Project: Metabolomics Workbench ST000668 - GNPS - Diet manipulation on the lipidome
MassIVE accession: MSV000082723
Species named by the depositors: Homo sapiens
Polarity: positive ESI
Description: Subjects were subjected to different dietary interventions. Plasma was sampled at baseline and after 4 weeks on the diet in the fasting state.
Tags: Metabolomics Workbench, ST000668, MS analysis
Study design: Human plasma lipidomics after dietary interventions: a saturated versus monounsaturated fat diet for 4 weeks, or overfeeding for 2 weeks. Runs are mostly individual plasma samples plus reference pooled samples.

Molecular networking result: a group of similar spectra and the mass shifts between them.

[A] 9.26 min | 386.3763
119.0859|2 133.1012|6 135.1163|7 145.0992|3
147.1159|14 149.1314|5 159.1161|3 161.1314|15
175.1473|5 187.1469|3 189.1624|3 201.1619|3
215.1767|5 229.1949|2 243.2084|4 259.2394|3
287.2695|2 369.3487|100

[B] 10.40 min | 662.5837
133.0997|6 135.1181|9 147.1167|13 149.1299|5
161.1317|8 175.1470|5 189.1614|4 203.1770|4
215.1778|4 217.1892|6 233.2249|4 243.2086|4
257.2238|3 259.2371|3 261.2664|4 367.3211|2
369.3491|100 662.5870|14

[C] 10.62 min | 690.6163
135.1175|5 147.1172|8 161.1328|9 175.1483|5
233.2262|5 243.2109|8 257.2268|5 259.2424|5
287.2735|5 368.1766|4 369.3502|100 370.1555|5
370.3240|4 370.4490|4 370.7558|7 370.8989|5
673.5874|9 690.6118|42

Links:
B = A +C18H28O2 (276.2074)
C = A +C20H32O2 (304.2400)

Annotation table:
B: Level 3: CE 18:4 | C45H72O2 | [M+NH4]+. Double-bond position and branching are not determined.
A: Ion formula C27H48N+; adduct and structure open.
C: [M+NH4]+ of CE 20:4, C47H76O2 (rule-based lipid annotation).
